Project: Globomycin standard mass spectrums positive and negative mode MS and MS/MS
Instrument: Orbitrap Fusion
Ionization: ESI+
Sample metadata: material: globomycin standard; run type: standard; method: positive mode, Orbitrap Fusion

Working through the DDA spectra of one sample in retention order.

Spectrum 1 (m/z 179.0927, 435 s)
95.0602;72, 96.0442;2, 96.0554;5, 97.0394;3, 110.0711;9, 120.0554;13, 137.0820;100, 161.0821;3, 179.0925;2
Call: Ion formula C8H11N4O+; adduct and structure open. (p = 1.00).
Peak formulas, by exact mass: 95.0602 C5H7N2+ (loss of C3H4N2O) | 96.0554 C4H6N3+ (loss of C4H5NO) | 110.0711 C5H8N3+ (loss of C3H3NO) | 120.0554 C6H6N3+ (loss of C2H5NO) | 137.0820 C6H9N4+ (loss of C2H2O) | 179.0925 C8H11N4O+ (precursor)

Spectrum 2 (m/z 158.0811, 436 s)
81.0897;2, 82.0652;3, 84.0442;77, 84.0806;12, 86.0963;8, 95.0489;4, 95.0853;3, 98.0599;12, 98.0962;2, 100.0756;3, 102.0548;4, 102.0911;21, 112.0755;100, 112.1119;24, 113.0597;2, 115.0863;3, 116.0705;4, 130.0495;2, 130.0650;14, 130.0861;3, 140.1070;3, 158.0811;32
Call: Ion formula C7H12NO3+; adduct and structure open. Likely class: Carboxylic acids and derivatives. (p = 1.00).
Peak formulas, by exact mass: 84.0442 C4H6NO+ (loss of C3H6O2) | 84.0806 C5H10N+ (loss of C2H2O3) | 86.0963 C5H12N+ (loss of C2O3) | 95.0489 C6H7O+ (loss of CH5NO2) | 98.0599 C5H8NO+ (loss of C2H4O2) | 102.0548 C4H8NO2+ (loss of C3H4O) | 102.0911 C5H12NO+ (loss of C2O2) | 112.0755 C6H10NO+ (loss of CH2O2) | 116.0705 C5H10NO2+ (loss of C2H2O) | 158.0811 C7H12NO3+ (precursor)
Structure candidates, most likely first: 10% 2-(ethylamino)pentanedioic acid, CCNC(CCC(=O)O)C(=O)O as [M+H-H2O]+ | 6% 1-ethyl-5-oxopyrrolidine-2-carboxylic acid, CCN1C(=O)CCC1C(=O)O as [M+H]+ | 84% other

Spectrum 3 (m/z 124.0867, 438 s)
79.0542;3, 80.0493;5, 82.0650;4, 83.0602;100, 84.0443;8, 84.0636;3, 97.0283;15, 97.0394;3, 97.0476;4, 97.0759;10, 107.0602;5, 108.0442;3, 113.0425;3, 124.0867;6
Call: Ion formula C6H10N3+; adduct and structure open. (p = 1.00).
Peak formulas, by exact mass: 80.0493 C5H6N+ (loss of CH4N2) | 82.0650 C5H8N+ (loss of CH2N2) | 83.0602 C4H7N2+ (loss of C2H3N) | 97.0759 C5H9N2+ (loss of HCN) | 107.0602 C6H7N2+ (loss of NH3) | 124.0867 C6H10N3+ (precursor)

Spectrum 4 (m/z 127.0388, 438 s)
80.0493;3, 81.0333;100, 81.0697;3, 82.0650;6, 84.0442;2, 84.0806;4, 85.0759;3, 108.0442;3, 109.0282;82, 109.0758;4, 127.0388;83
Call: Ion formula C6H7O3+; adduct and structure open. Likely class: Phenols. (p = 1.00).
Peak formulas, by exact mass: 81.0333 C5H5O+ (loss of CH2O2) | 109.0282 C6H5O2+ (loss of H2O) | 127.0388 C6H7O3+ (precursor)

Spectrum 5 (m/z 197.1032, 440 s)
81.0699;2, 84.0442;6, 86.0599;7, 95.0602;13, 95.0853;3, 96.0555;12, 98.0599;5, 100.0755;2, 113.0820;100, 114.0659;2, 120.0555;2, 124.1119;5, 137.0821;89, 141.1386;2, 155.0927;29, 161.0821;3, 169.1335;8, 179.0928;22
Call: Ion C8H13N4O2+, likely [M+H]+ of C8H12N4O2; structure open. (p = 0.96).
Peak formulas, by exact mass: 84.0442 C4H6NO+ | 86.0599 C4H8NO+ | 95.0602 C5H7N2+ | 96.0555 C4H6N3+ | 98.0599 C5H8NO+ (loss of C3H5N3O) | 113.0820 C4H9N4+ (loss of C4H4O2) | 137.0821 C6H9N4+ (loss of C2H4O2) | 155.0927 C6H11N4O+ (loss of C2H2O) | 179.0928 C8H11N4O+ (loss of H2O)

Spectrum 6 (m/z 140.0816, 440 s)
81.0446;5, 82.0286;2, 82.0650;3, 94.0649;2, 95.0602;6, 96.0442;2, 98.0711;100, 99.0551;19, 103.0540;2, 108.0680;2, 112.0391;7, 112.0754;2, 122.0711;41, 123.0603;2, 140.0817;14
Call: Ion C6H10N3O+, likely [M+H]+ of C6H9N3O; structure open. Likely class: Organonitrogen compounds. (p = 0.93).
Peak formulas, by exact mass: 81.0446 C4H5N2+ (loss of C2H5NO) | 95.0602 C5H7N2+ (loss of CH3NO) | 98.0711 C4H8N3+ (loss of C2H2O) | 99.0551 C4H7N2O+ (loss of C2H3N) | 122.0711 C6H8N3+ (loss of H2O) | 140.0817 C6H10N3O+ (precursor)
Structure candidates for C6H9N3O [M+H]+, most likely first: 21% N-(2-methylpyrazol-3-yl)acetamide, CC(=O)Nc1ccnn1C | 6% 4-Amino-5-hydroxymethyl-2-methylpyrimidine, Cc1ncc(CO)c(=N)[nH]1 | 73% other

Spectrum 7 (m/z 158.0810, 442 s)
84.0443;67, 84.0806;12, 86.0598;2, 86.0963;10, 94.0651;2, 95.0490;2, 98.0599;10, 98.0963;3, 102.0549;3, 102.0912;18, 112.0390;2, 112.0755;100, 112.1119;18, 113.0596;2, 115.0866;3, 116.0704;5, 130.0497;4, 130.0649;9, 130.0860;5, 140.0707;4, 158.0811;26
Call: Ion formula C7H12NO3+; adduct and structure open. Likely class: Carboxylic acids and derivatives. (p = 1.00).
Peak formulas, by exact mass: 84.0443 C4H6NO+ (loss of C3H6O2) | 84.0806 C5H10N+ (loss of C2H2O3) | 86.0963 C5H12N+ (loss of C2O3) | 98.0599 C5H8NO+ (loss of C2H4O2) | 102.0912 C5H12NO+ (loss of C2O2) | 112.0755 C6H10NO+ (loss of CH2O2) | 116.0704 C5H10NO2+ (loss of C2H2O) | 130.0860 C6H12NO2+ (loss of CO) | 140.0707 C7H10NO2+ (loss of H2O) | 158.0811 C7H12NO3+ (precursor)
Structure candidates, most likely first: 10% 2-(ethylamino)pentanedioic acid, CCNC(CCC(=O)O)C(=O)O as [M+H-H2O]+ | 6% 1-ethyl-5-oxopyrrolidine-2-carboxylic acid, CCN1C(=O)CCC1C(=O)O as [M+H]+ | 84% other

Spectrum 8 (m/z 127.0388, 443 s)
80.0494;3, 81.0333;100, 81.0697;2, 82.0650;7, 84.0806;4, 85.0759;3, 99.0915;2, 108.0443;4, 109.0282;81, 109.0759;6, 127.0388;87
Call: Ion formula C6H7O3+; adduct and structure open. Likely class: Phenols. (p = 1.00).
Peak formulas, by exact mass: 81.0333 C5H5O+ (loss of CH2O2) | 109.0282 C6H5O2+ (loss of H2O) | 127.0388 C6H7O3+ (precursor)

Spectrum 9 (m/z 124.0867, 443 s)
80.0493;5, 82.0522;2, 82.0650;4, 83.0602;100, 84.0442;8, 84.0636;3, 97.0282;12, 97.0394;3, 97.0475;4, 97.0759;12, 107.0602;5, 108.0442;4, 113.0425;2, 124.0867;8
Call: Ion formula C6H10N3+; adduct and structure open. (p = 1.00).
Peak formulas, by exact mass: 80.0493 C5H6N+ (loss of CH4N2) | 83.0602 C4H7N2+ (loss of C2H3N) | 97.0759 C5H9N2+ (loss of HCN) | 107.0602 C6H7N2+ (loss of NH3) | 124.0867 C6H10N3+ (precursor)

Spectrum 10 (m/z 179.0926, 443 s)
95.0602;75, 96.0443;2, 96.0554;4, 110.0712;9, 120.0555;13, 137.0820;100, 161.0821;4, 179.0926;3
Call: Ion formula C8H11N4O+; adduct and structure open. (p = 1.00).
Peak formulas, by exact mass: 95.0602 C5H7N2+ (loss of C3H4N2O) | 96.0554 C4H6N3+ (loss of C4H5NO) | 110.0712 C5H8N3+ (loss of C3H3NO) | 120.0555 C6H6N3+ (loss of C2H5NO) | 137.0820 C6H9N4+ (loss of C2H2O) | 179.0926 C8H11N4O+ (precursor)

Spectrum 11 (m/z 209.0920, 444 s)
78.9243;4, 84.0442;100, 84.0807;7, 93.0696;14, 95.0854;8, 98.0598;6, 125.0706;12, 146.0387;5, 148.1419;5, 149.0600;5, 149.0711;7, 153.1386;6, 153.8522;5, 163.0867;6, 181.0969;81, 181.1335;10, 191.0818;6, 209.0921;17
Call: Ion formula C10H13N2O3+; adduct and structure open. Likely class: Carboxylic acids and derivatives. (p = 0.99).
Peak formulas, by exact mass: 84.0442 C4H6NO+ | 84.0807 C5H10N+ | 93.0696 C7H9+ | 95.0854 C7H11+ | 98.0598 C5H8NO+ | 125.0706 C6H9N2O+ (loss of C4H4O2) | 149.0600 C9H9O2+ (loss of CH4N2O) | 149.0711 C8H9N2O+ (loss of C2H4O2) | 163.0867 C9H11N2O+ (loss of CH2O2) | 181.0969 C9H13N2O2+ (loss of CO) | 191.0818 C10H11N2O2+ (loss of H2O) | 209.0921 C10H13N2O3+ (precursor)

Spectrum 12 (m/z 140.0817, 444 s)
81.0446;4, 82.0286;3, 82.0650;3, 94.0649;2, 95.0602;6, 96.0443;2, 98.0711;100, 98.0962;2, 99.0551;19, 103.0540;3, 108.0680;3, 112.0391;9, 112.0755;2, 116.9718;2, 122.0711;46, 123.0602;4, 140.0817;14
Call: Ion formula C6H10N3O+; adduct and structure open. Likely class: Organonitrogen compounds. (p = 1.00).
Peak formulas, by exact mass: 81.0446 C4H5N2+ (loss of C2H5NO) | 95.0602 C5H7N2+ (loss of CH3NO) | 98.0711 C4H8N3+ (loss of C2H2O) | 99.0551 C4H7N2O+ (loss of C2H3N) | 122.0711 C6H8N3+ (loss of H2O) | 140.0817 C6H10N3O+ (precursor)

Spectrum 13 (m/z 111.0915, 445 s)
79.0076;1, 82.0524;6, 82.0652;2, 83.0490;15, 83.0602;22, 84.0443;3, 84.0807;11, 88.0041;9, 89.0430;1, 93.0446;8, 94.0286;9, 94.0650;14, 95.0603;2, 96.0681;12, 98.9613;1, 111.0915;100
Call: Ion formula C6H11N2+; adduct and structure open. (p = 1.00).
Peak formulas, by exact mass: 82.0652 C5H8N+ (loss of CH3N) | 83.0602 C4H7N2+ (loss of C2H4) | 84.0807 C5H10N+ (loss of HCN) | 94.0650 C6H8N+ (loss of NH3) | 95.0603 C5H7N2+ (loss of CH4) | 111.0915 C6H11N2+ (precursor)

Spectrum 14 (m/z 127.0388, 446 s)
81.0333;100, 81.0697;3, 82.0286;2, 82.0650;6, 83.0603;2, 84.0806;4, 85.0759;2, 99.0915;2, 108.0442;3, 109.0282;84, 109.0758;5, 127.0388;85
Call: Ion formula C6H7O3+; adduct and structure open. Likely class: Phenols. (p = 1.00).
Peak formulas, by exact mass: 81.0333 C5H5O+ (loss of CH2O2) | 109.0282 C6H5O2+ (loss of H2O) | 127.0388 C6H7O3+ (precursor)

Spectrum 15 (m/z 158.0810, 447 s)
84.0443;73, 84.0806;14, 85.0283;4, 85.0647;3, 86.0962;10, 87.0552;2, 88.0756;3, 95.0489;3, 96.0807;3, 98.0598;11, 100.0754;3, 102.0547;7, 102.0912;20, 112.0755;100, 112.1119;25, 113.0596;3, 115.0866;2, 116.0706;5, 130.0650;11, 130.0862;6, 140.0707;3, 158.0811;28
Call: Ion formula C7H12NO3+; adduct and structure open. Likely class: Carboxylic acids and derivatives. (p = 1.00).
Peak formulas, by exact mass: 84.0443 C4H6NO+ (loss of C3H6O2) | 84.0806 C5H10N+ (loss of C2H2O3) | 86.0962 C5H12N+ (loss of C2O3) | 98.0598 C5H8NO+ (loss of C2H4O2) | 102.0547 C4H8NO2+ (loss of C3H4O) | 102.0912 C5H12NO+ (loss of C2O2) | 112.0755 C6H10NO+ (loss of CH2O2) | 116.0706 C5H10NO2+ (loss of C2H2O) | 130.0862 C6H12NO2+ (loss of CO) | 158.0811 C7H12NO3+ (precursor)
Structure candidates, most likely first: 10% 2-(ethylamino)pentanedioic acid, CCNC(CCC(=O)O)C(=O)O as [M+H-H2O]+ | 6% 1-ethyl-5-oxopyrrolidine-2-carboxylic acid, CCN1C(=O)CCC1C(=O)O as [M+H]+ | 84% other

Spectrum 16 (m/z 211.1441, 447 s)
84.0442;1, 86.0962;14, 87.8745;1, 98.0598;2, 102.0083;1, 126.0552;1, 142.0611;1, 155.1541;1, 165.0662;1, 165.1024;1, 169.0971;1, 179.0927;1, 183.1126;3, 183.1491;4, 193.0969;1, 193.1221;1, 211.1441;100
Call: Ion formula C11H19N2O2+; adduct and structure open. (p = 0.99).
Peak formulas, by exact mass: 84.0442 C4H6NO+ | 86.0962 C5H12N+ | 98.0598 C5H8NO+ | 126.0552 C6H8NO2+ (loss of C5H11N) | 155.1541 C9H19N2+ (loss of C2O2) | 165.1024 C9H13N2O+ (loss of C2H6O) | 169.0971 C8H13N2O2+ (loss of C3H6) | 183.1126 C9H15N2O2+ (loss of C2H4) | 183.1491 C10H19N2O+ (loss of CO) | 211.1441 C11H19N2O2+ (precursor)

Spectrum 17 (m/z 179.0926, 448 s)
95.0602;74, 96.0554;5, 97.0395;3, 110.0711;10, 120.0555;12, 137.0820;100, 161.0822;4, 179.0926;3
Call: Ion formula C8H11N4O+; adduct and structure open. (p = 1.00).
Peak formulas, by exact mass: 95.0602 C5H7N2+ (loss of C3H4N2O) | 96.0554 C4H6N3+ (loss of C4H5NO) | 110.0711 C5H8N3+ (loss of C3H3NO) | 120.0555 C6H6N3+ (loss of C2H5NO) | 137.0820 C6H9N4+ (loss of C2H2O) | 179.0926 C8H11N4O+ (precursor)

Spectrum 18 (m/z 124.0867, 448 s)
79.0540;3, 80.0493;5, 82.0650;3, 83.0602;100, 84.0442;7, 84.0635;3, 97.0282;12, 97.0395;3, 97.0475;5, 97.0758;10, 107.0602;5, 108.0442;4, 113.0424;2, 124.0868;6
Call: Ion formula C6H10N3+; adduct and structure open. (p = 1.00).
Peak formulas, by exact mass: 80.0493 C5H6N+ (loss of CH4N2) | 83.0602 C4H7N2+ (loss of C2H3N) | 97.0758 C5H9N2+ (loss of HCN) | 107.0602 C6H7N2+ (loss of NH3) | 124.0868 C6H10N3+ (precursor)

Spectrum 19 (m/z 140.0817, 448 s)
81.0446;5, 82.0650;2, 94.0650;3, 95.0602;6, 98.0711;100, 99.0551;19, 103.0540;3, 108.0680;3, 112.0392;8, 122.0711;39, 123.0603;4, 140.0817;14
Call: Ion formula C6H10N3O+; adduct and structure open. Likely class: Organonitrogen compounds. (p = 1.00).
Peak formulas, by exact mass: 81.0446 C4H5N2+ (loss of C2H5NO) | 95.0602 C5H7N2+ (loss of CH3NO) | 98.0711 C4H8N3+ (loss of C2H2O) | 99.0551 C4H7N2O+ (loss of C2H3N) | 122.0711 C6H8N3+ (loss of H2O) | 140.0817 C6H10N3O+ (precursor)

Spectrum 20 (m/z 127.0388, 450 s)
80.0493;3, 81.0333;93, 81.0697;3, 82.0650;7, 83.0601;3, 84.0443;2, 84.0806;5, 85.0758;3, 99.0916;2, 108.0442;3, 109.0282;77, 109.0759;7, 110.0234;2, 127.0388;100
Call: Ion formula C6H7O3+; adduct and structure open. Likely class: Phenols. (p = 1.00).
Peak formulas, by exact mass: 81.0333 C5H5O+ (loss of CH2O2) | 109.0282 C6H5O2+ (loss of H2O) | 127.0388 C6H7O3+ (precursor)

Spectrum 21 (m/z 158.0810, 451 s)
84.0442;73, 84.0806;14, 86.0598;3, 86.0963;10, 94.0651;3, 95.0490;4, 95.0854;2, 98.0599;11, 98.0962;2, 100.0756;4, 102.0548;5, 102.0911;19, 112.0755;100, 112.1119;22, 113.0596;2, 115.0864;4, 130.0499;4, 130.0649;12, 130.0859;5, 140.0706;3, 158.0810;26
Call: Ion formula C7H12NO3+; adduct and structure open. Likely class: Carboxylic acids and derivatives. (p = 1.00).
Peak formulas, by exact mass: 84.0442 C4H6NO+ (loss of C3H6O2) | 84.0806 C5H10N+ (loss of C2H2O3) | 86.0963 C5H12N+ (loss of C2O3) | 95.0490 C6H7O+ (loss of CH5NO2) | 98.0599 C5H8NO+ (loss of C2H4O2) | 102.0548 C4H8NO2+ (loss of C3H4O) | 102.0911 C5H12NO+ (loss of C2O2) | 112.0755 C6H10NO+ (loss of CH2O2) | 130.0859 C6H12NO2+ (loss of CO) | 158.0810 C7H12NO3+ (precursor)
Structure candidates, most likely first: 10% 2-(ethylamino)pentanedioic acid, CCNC(CCC(=O)O)C(=O)O as [M+H-H2O]+ | 6% 1-ethyl-5-oxopyrrolidine-2-carboxylic acid, CCN1C(=O)CCC1C(=O)O as [M+H]+ | 84% other

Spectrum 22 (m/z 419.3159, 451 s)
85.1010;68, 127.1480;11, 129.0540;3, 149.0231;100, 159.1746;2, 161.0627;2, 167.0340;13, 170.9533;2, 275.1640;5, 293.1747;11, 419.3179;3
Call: Ion formula C26H43O4+; adduct and structure open. Likely class: Benzene and substituted derivatives. (p = 0.99).
Peak formulas, by exact mass: 85.1010 C6H13+ | 127.1480 C9H19+ | 149.0231 C8H5O3+ | 167.0340 C8H7O4+ | 275.1640 C17H23O3+ | 293.1747 C17H25O4+ | 419.3179 C26H43O4+ (precursor)

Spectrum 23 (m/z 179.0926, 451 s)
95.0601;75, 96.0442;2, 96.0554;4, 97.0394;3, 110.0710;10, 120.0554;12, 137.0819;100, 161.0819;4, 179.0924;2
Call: Ion formula C8H11N4O+; adduct and structure open. (p = 1.00).
Peak formulas, by exact mass: 95.0601 C5H7N2+ (loss of C3H4N2O) | 96.0554 C4H6N3+ (loss of C4H5NO) | 110.0710 C5H8N3+ (loss of C3H3NO) | 120.0554 C6H6N3+ (loss of C2H5NO) | 137.0819 C6H9N4+ (loss of C2H2O) | 161.0819 C8H9N4+ (loss of H2O) | 179.0924 C8H11N4O+ (precursor)

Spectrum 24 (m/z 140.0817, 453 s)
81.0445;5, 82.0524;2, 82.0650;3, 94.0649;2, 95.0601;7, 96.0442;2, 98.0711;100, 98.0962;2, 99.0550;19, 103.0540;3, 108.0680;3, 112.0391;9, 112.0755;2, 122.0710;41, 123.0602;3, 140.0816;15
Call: Ion C6H10N3O+, likely [M+H]+ of C6H9N3O; structure open. Likely class: Organonitrogen compounds. (p = 0.92).
Peak formulas, by exact mass: 81.0445 C4H5N2+ (loss of C2H5NO) | 95.0601 C5H7N2+ (loss of CH3NO) | 98.0711 C4H8N3+ (loss of C2H2O) | 99.0550 C4H7N2O+ (loss of C2H3N) | 122.0710 C6H8N3+ (loss of H2O) | 140.0816 C6H10N3O+ (precursor)
Structure candidates for C6H9N3O [M+H]+, most likely first: 21% N-(2-methylpyrazol-3-yl)acetamide, CC(=O)Nc1ccnn1C | 6% 4-Amino-5-hydroxymethyl-2-methylpyrimidine, Cc1ncc(CO)c(=N)[nH]1 | 73% other

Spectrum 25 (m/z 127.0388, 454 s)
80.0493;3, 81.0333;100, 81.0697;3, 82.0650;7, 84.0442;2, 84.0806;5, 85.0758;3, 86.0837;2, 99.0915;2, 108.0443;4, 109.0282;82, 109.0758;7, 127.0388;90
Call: Ion formula C6H7O3+; adduct and structure open. Likely class: Phenols. (p = 1.00).
Peak formulas, by exact mass: 81.0333 C5H5O+ (loss of CH2O2) | 109.0282 C6H5O2+ (loss of H2O) | 127.0388 C6H7O3+ (precursor)
